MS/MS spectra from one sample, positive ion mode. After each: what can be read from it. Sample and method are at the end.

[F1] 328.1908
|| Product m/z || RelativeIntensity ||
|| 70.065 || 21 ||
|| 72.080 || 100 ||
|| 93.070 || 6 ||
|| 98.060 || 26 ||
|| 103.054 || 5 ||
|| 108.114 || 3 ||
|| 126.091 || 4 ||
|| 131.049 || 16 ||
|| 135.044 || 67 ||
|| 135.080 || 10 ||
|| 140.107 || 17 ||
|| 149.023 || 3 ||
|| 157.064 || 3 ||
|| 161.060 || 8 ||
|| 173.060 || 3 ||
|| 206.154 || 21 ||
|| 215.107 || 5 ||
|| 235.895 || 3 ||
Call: Composition C20H26NO3+; not identified further. Likely class: Benzodioxoles. Estimated probability 1.00. Elutes at 10.9 min.
Fragment ions: 70.065 C4H8N+ | 72.080 C4H10N+ | 93.070 C7H9+ | 98.060 C5H8NO+ | 103.054 C8H7+ | 126.091 C7H12NO+ | 131.049 C9H7O+ | 135.044 C8H7O2+ | 135.080 C9H11O+ | 140.107 C8H14NO+ | 161.060 C10H9O2+ | 206.154 C13H20NO+ | 215.107 C14H15O2+

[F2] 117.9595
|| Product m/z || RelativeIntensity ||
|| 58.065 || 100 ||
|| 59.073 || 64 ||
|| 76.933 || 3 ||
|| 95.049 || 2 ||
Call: No annotation. Elutes at 11.0 min.

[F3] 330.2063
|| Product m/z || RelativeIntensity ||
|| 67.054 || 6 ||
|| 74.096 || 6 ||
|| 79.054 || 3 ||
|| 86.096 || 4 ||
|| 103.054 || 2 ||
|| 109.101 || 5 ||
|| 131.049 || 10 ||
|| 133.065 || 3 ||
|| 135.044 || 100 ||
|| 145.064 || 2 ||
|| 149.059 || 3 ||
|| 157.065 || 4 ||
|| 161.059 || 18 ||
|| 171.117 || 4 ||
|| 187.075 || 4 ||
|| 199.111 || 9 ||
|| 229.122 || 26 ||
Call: Composition C20H28NO3+; not identified further. Likely class: Benzodioxoles. Estimated probability 1.00. Elutes at 11.3 min.
Fragment ions: 67.054 C5H7+ | 74.096 C4H12N+ | 86.096 C5H12N+ | 109.101 C8H13+ | 131.049 C9H7O+ | 135.044 C8H7O2+ | 161.059 C10H9O2+ | 171.117 C13H15+ | 187.075 C12H11O2+ | 199.111 C14H15O+ | 229.122 C15H17O2+

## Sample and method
Sample origin: Piper
Mass spectrometer: Orbitrap ID-X
Preparation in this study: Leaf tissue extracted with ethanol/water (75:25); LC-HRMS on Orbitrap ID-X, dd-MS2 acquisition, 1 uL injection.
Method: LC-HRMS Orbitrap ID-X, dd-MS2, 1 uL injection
Extract: ethanol/water 75:25
Material: leaf
Title: Piper Plants LC-HRMS Screening
Tags: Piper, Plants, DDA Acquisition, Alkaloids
